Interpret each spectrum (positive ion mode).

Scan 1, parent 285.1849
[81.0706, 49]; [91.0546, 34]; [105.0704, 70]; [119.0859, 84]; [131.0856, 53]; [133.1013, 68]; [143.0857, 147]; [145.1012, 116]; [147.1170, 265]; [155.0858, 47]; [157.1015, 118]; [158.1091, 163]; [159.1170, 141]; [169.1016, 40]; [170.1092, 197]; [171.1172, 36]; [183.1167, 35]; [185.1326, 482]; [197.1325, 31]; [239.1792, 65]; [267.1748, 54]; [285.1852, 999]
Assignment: Ion formula C19H25O2+; adduct and structure open. (p = 0.99). Collision energy 27.5.
Fragment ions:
81.0706 C6H9+
91.0546 C7H7+
105.0704 C8H9+
119.0859 C9H11+
131.0856 C10H11+
133.1013 C10H13+
143.0857 C11H11+
145.1012 C11H13+
147.1170 C11H15+
155.0858 C12H11+
157.1015 C12H13+
158.1091 C12H14+•
159.1170 C12H15+
169.1016 C13H13+
170.1092 C13H14+•
171.1172 C13H15+
183.1167 C14H15+
185.1326 C14H17+
197.1325 C15H17+ (loss of C4H8O2)
239.1792 C18H23+ (loss of CH2O2)
267.1748 C19H23O+ (loss of H2O)
285.1852 C19H25O2+ precursor

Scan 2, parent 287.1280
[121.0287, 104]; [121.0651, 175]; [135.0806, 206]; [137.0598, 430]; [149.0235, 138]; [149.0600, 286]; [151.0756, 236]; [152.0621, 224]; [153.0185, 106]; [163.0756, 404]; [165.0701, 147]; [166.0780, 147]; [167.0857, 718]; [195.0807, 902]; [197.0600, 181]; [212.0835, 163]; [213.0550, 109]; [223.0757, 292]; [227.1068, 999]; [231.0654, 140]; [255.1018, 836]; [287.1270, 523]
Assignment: Ion C17H19O4+, likely [M+H]+ of C17H18O4; structure open. (p = 0.94). Collision energy 27.5.
Fragment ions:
121.0287 C7H5O2+
121.0651 C8H9O+
135.0806 C9H11O+
137.0598 C8H9O2+
149.0235 C8H5O3+
149.0600 C9H9O2+
151.0756 C9H11O2+
152.0621 C12H8+•
153.0185 C7H5O4+
163.0756 C10H11O2+
165.0701 C13H9+
166.0780 C13H10+•
167.0857 C13H11+
195.0807 C14H11O+ (loss of C3H8O3)
197.0600 C13H9O2+ (loss of C4H10O2)
212.0835 C14H12O2+•
213.0550 C13H9O3+ (loss of C4H10O)
223.0757 C15H11O2+ (loss of C2H8O2)
227.1068 C15H15O2+ (loss of C2H4O2)
231.0654 C13H11O4+ (loss of C4H8)
255.1018 C16H15O3+ (loss of CH4O)
287.1270 C17H19O4+ precursor

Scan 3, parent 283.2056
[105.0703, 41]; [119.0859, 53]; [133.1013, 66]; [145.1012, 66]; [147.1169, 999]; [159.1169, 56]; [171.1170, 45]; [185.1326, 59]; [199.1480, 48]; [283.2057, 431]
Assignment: Ion formula C20H27O+; adduct and structure open. (p = 1.00). Collision energy 27.5.
Fragment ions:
105.0703 C8H9+
119.0859 C9H11+
133.1013 C10H13+
145.1012 C11H13+
147.1169 C11H15+
159.1169 C12H15+
171.1170 C13H15+
185.1326 C14H17+ (loss of C6H10O)
199.1480 C15H19+ (loss of C5H8O)
283.2057 C20H27O+ precursor

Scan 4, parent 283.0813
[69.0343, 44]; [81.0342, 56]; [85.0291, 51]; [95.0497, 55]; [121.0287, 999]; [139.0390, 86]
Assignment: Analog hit: Glucopyranose, 1-O-[(2E)-3-(2-hydroxyphenyl)-1-oxo-2-propen-1-yl]- | O=C(C=Cc1ccccc1O)OC1OC(CO)C(O)C(O)C1O | [M+H-H2O]+ | delta -26.0157 | -C2H2. (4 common, 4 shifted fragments) Ion formula C13H15O7+. Treat the relationship as a lead only. Collision energy 27.5.
Fragment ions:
69.0343 C4H5O+
81.0342 C5H5O+
85.0291 C4H5O2+
121.0287 C7H5O2+
139.0390 C7H7O3+

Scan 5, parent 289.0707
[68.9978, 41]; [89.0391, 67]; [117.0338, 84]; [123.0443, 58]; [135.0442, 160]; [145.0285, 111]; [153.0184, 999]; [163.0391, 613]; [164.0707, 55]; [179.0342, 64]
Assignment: [M+H]+, C15H12O6, O=C1CC(c2ccc(O)c(O)c2)Oc2cc(O)cc(O)c21, Eriodictyol [level 2] Ambiguous: O=C1c2cc(O)cc(O)c2OCC1c1ccc(O)c(O)c1 fits too. Belongs to Phenylpropanoids and polyketides > Flavonoids. Collision energy 27.5.
Fragment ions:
68.9978 C3HO2+
89.0391 C7H5+
117.0338 C8H5O+
123.0443 C7H7O2+
135.0442 C8H7O2+
145.0285 C9H5O2+
153.0184 C7H5O4+
163.0391 C9H7O3+
179.0342 C9H7O4+

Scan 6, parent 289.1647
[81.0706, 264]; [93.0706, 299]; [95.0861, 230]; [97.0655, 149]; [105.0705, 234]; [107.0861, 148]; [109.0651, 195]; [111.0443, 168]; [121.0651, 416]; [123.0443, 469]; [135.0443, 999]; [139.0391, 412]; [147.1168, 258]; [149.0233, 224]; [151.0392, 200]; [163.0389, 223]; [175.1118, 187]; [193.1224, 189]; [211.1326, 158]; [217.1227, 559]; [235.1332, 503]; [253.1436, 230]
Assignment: Ion formula C14H25O6+; adduct and structure open. (p = 0.98). Collision energy 27.5.
Fragment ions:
81.0706 C6H9+
93.0706 C7H9+
95.0861 C7H11+
97.0655 C6H9O+
105.0705 C8H9+
107.0861 C8H11+
109.0651 C7H9O+
111.0443 C6H7O2+
121.0651 C8H9O+
123.0443 C7H7O2+
135.0443 C8H7O2+
139.0391 C7H7O3+
147.1168 C11H15+
149.0233 C8H5O3+
151.0392 C8H7O3+
175.1118 C12H15O+
193.1224 C12H17O2+ (loss of C2H8O4)
211.1326 C12H19O3+ (loss of C2H6O3)
217.1227 C14H17O2+ (loss of H8O4)
235.1332 C14H19O3+ (loss of 3 H2O)
253.1436 C14H21O4+ (loss of 2 H2O)

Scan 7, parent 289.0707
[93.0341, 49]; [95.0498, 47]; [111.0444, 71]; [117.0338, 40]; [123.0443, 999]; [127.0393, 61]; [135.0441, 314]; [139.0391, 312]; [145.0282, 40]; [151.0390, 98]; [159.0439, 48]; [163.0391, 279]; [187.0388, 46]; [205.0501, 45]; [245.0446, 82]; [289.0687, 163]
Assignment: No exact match. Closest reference: 3`,4,4`,5,7-Pentahydroxyflavan, Oc1cc(O)c2c(c1)OC(c1ccc(O)c(O)c1)CC2O ([M+H]+ 291.0863), shifted by -2.0157 (-H2). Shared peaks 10, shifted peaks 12. Ion C15H13O6+, neutral C15H12O6. The scaffold is a hypothesis. Collision energy 27.5.
Fragment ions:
93.0341 C6H5O+
95.0498 C6H7O+
111.0444 C6H7O2+
117.0338 C8H5O+
123.0443 C7H7O2+
127.0393 C6H7O3+
135.0441 C8H7O2+
139.0391 C7H7O3+
145.0282 C9H5O2+
151.0390 C8H7O3+
159.0439 C10H7O2+
163.0391 C9H7O3+
187.0388 C11H7O3+
205.0501 C11H9O4+ (loss of C4H4O2)
289.0687 C15H13O6+ precursor

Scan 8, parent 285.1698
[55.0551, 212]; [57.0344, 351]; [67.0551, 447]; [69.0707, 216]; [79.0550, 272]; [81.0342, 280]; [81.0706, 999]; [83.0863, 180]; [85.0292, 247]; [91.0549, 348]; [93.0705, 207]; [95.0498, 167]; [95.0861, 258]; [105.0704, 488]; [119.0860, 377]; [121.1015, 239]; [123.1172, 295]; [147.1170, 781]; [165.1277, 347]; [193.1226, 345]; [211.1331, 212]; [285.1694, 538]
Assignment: Ion formula C15H25O5+; adduct and structure open. (p = 0.99). Collision energy 27.5.
Fragment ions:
55.0551 C4H7+
57.0344 C3H5O+
67.0551 C5H7+
69.0707 C5H9+
79.0550 C6H7+
81.0342 C5H5O+
81.0706 C6H9+
83.0863 C6H11+
85.0292 C4H5O2+
91.0549 C7H7+
93.0705 C7H9+
95.0498 C6H7O+
95.0861 C7H11+
105.0704 C8H9+
119.0860 C9H11+
121.1015 C9H13+
123.1172 C9H15+
147.1170 C11H15+
165.1277 C11H17O+
193.1226 C12H17O2+ (loss of C3H8O3)
211.1331 C12H19O3+ (loss of C3H6O2)
285.1694 C15H25O5+ precursor

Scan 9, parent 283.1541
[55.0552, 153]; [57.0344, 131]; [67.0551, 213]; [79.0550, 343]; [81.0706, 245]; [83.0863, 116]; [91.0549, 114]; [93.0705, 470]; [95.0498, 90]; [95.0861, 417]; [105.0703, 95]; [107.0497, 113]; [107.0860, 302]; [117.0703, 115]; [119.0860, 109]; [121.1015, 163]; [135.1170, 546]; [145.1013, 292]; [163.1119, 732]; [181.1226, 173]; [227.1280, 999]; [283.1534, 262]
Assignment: Ion C15H23O5+, likely [M+H]+ of C15H22O5; structure open. (p = 0.81). Collision energy 27.5.
Fragment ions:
55.0552 C4H7+
57.0344 C3H5O+
67.0551 C5H7+
79.0550 C6H7+
81.0706 C6H9+
83.0863 C6H11+
91.0549 C7H7+
93.0705 C7H9+
95.0498 C6H7O+
95.0861 C7H11+
105.0703 C8H9+
107.0497 C7H7O+
107.0860 C8H11+
117.0703 C9H9+
119.0860 C9H11+
121.1015 C9H13+
135.1170 C10H15+
145.1013 C11H13+
163.1119 C11H15O+
181.1226 C11H17O2+
227.1280 C12H19O4+ (loss of C3H4O)
283.1534 C15H23O5+ precursor

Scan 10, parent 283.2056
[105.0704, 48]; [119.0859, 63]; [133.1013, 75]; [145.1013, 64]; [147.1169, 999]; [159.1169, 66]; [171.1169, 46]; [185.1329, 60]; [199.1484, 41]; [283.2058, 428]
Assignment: Ion formula C20H27O+; adduct and structure open. (p = 1.00). Collision energy 27.5.
Fragment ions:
105.0704 C8H9+
119.0859 C9H11+
133.1013 C10H13+
145.1013 C11H13+
147.1169 C11H15+
159.1169 C12H15+
171.1169 C13H15+
185.1329 C14H17+ (loss of C6H10O)
199.1484 C15H19+ (loss of C5H8O)
283.2058 C20H27O+ precursor

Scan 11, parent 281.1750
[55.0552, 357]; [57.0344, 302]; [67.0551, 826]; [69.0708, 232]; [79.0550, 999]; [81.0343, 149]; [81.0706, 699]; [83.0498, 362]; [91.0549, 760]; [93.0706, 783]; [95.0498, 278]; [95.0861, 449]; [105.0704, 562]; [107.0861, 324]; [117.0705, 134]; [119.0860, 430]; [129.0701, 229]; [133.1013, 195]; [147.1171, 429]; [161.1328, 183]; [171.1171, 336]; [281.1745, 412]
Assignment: Ion formula C16H25O4+; adduct and structure open. (p = 1.00). Collision energy 27.5.
Fragment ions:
55.0552 C4H7+
57.0344 C3H5O+
67.0551 C5H7+
69.0708 C5H9+
79.0550 C6H7+
81.0343 C5H5O+
81.0706 C6H9+
83.0498 C5H7O+
91.0549 C7H7+
93.0706 C7H9+
95.0498 C6H7O+
95.0861 C7H11+
105.0704 C8H9+
107.0861 C8H11+
117.0705 C9H9+
119.0860 C9H11+
129.0701 C10H9+
133.1013 C10H13+
147.1171 C11H15+
161.1328 C12H17+
171.1171 C13H15+
281.1745 C16H25O4+ precursor

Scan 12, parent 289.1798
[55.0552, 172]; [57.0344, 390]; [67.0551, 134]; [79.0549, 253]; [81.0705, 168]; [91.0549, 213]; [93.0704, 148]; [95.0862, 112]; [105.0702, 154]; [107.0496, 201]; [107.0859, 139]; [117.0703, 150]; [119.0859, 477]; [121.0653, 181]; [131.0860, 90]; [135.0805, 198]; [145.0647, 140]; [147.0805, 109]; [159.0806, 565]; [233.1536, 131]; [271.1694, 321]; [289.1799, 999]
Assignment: Ion formula C18H25O3+; adduct and structure open. (p = 1.00). Collision energy 27.5.
Fragment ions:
55.0552 C4H7+
57.0344 C3H5O+
67.0551 C5H7+
79.0549 C6H7+
81.0705 C6H9+
91.0549 C7H7+
93.0704 C7H9+
95.0862 C7H11+
105.0702 C8H9+
107.0496 C7H7O+
107.0859 C8H11+
117.0703 C9H9+
119.0859 C9H11+
121.0653 C8H9O+
131.0860 C10H11+
135.0805 C9H11O+
145.0647 C10H9O+
147.0805 C10H11O+
159.0806 C11H11O+
233.1536 C15H21O2+ (loss of C3H4O)
271.1694 C18H23O2+ (loss of H2O)
289.1799 C18H25O3+ precursor

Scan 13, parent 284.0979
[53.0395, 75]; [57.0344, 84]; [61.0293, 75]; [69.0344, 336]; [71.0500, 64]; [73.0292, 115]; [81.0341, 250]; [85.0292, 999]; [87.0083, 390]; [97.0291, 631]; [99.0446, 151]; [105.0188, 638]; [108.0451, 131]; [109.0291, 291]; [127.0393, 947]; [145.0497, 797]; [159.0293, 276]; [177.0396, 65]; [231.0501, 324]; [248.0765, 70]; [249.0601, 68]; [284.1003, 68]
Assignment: Ion C9H18NO9+, likely [M+NH4]+ of C9H14O9; structure open. (p = 0.97). Collision energy 27.5.
Fragment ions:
53.0395 C4H5+
57.0344 C3H5O+
61.0293 C2H5O2+
69.0344 C4H5O+
71.0500 C4H7O+
73.0292 C3H5O2+
81.0341 C5H5O+
85.0292 C4H5O2+
87.0083 C3H3O3+
97.0291 C5H5O2+
99.0446 C5H7O2+
105.0188 C3H5O4+
109.0291 C6H5O2+
127.0393 C6H7O3+
145.0497 C6H9O4+
159.0293 C6H7O5+
177.0396 C6H9O6+
231.0501 C9H11O7+ (loss of 2 H2O + NH3)
248.0765 C9H14NO7+ (loss of 2 H2O)
249.0601 C9H13O8+ (loss of H2O + NH3)
284.1003 C9H18NO9+ precursor
Structure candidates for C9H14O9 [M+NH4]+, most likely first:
0.38 O=C(O)CC(=O)OCC1OC(O)C(O)C(O)C1O
0.62 not listed

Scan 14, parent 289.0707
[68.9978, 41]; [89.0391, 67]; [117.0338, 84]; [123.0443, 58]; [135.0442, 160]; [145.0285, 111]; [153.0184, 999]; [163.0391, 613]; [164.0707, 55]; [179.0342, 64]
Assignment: Eriodictyol, C15H12O6, [M+H]+, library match (level 2). SMILES O=C1CC(c2ccc(O)c(O)c2)Oc2cc(O)cc(O)c21 Could also be O=C1c2cc(O)cc(O)c2OCC1c1ccc(O)c(O)c1. Class: Phenylpropanoids and polyketides > Flavonoids. Collision energy 27.5.
Fragment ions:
68.9978 C3HO2+
89.0391 C7H5+
117.0338 C8H5O+
123.0443 C7H7O2+
135.0442 C8H7O2+
145.0285 C9H5O2+
153.0184 C7H5O4+
163.0391 C9H7O3+
179.0342 C9H7O4+

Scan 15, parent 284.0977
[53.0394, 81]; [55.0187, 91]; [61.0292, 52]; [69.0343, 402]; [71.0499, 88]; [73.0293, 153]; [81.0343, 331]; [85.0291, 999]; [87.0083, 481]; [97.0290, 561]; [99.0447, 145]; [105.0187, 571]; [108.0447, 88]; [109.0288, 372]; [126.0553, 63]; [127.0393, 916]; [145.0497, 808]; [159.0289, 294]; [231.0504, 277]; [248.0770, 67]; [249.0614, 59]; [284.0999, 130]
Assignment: Ion C9H18NO9+, likely [M+NH4]+ of C9H14O9; structure open. (p = 0.97). Collision energy 27.5.
Fragment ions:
53.0394 C4H5+
55.0187 C3H3O+
61.0292 C2H5O2+
69.0343 C4H5O+
71.0499 C4H7O+
73.0293 C3H5O2+
81.0343 C5H5O+
85.0291 C4H5O2+
87.0083 C3H3O3+
97.0290 C5H5O2+
99.0447 C5H7O2+
105.0187 C3H5O4+
109.0288 C6H5O2+
127.0393 C6H7O3+
145.0497 C6H9O4+
159.0289 C6H7O5+
231.0504 C9H11O7+ (loss of 2 H2O + NH3)
248.0770 C9H14NO7+ (loss of 2 H2O)
249.0614 C9H13O8+ (loss of H2O + NH3)
284.0999 C9H18NO9+ precursor
Structure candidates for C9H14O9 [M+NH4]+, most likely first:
0.38 O=C(O)CC(=O)OCC1OC(O)C(O)C(O)C1O
0.62 not listed

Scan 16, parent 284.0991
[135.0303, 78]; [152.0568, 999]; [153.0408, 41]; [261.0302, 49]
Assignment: Ion C10H14N5O5+, likely [M+H]+ of C10H13N5O5; structure open. Class: Purine nucleosides. (p = 1.00). Collision energy 27.5.
Fragment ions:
135.0303 C5H3N4O+
152.0568 C5H6N5O+
153.0408 C5H5N4O2+
Structure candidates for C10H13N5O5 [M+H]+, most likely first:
0.43 Guanosine, Nc1nc2c(ncn2C2OC(CO)C(O)C2O)c(=O)[nH]1
0.57 not listed

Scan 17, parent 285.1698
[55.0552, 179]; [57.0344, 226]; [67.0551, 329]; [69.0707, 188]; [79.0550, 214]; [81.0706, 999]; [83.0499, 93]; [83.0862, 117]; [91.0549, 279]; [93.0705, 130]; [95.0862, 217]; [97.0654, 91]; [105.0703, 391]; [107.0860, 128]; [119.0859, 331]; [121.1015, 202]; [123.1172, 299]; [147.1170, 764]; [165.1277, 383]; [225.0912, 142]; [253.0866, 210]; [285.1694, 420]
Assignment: Ion formula C15H25O5+; adduct and structure open. (p = 0.99). Collision energy 27.5.
Fragment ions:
55.0552 C4H7+
57.0344 C3H5O+
67.0551 C5H7+
69.0707 C5H9+
79.0550 C6H7+
81.0706 C6H9+
83.0499 C5H7O+
83.0862 C6H11+
91.0549 C7H7+
93.0705 C7H9+
95.0862 C7H11+
97.0654 C6H9O+
105.0703 C8H9+
107.0860 C8H11+
119.0859 C9H11+
121.1015 C9H13+
123.1172 C9H15+
147.1170 C11H15+
165.1277 C11H17O+
285.1694 C15H25O5+ precursor

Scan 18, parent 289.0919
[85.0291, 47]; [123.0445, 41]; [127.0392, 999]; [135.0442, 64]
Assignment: Ion formula C12H17O8+; adduct and structure open. (p = 1.00). Collision energy 27.5.
Fragment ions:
85.0291 C4H5O2+
123.0445 C7H7O2+
127.0392 C6H7O3+
135.0442 C8H7O2+

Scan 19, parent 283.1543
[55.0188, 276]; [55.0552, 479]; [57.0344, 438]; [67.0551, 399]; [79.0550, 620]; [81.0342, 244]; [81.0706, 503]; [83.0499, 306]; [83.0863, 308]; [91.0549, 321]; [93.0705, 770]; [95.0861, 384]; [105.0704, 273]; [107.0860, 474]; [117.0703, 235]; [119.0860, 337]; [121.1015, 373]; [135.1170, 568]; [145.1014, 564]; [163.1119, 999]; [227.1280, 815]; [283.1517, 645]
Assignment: C15H23O5+ fits the precursor and fragments; [M+H]+ of C15H22O5. Structure not assigned. Collision energy 27.5.
Fragment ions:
55.0188 C3H3O+
55.0552 C4H7+
57.0344 C3H5O+
67.0551 C5H7+
79.0550 C6H7+
81.0342 C5H5O+
81.0706 C6H9+
83.0499 C5H7O+
83.0863 C6H11+
91.0549 C7H7+
93.0705 C7H9+
95.0861 C7H11+
105.0704 C8H9+
107.0860 C8H11+
117.0703 C9H9+
119.0860 C9H11+
121.1015 C9H13+
135.1170 C10H15+
145.1014 C11H13+
163.1119 C11H15O+
227.1280 C12H19O4+ (loss of C3H4O)
283.1517 C15H23O5+ precursor

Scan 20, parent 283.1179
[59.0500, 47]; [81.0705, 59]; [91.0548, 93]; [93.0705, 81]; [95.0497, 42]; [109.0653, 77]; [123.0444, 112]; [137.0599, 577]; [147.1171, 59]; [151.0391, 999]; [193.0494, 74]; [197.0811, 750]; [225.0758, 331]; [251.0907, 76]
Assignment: Ion formula C14H19O6+; adduct and structure open. (p = 0.99). Collision energy 27.5.
Fragment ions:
59.0500 C3H7O+
81.0705 C6H9+
91.0548 C7H7+
93.0705 C7H9+
95.0497 C6H7O+
109.0653 C7H9O+
123.0444 C7H7O2+
137.0599 C8H9O2+
147.1171 C11H15+
151.0391 C8H7O3+
193.0494 C10H9O4+ (loss of C4H10O2)
197.0811 C10H13O4+ (loss of C4H6O2)
225.0758 C11H13O5+ (loss of C3H6O)

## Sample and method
Study organism: Rosa multiflora
Instrument: Q Exactive
Study: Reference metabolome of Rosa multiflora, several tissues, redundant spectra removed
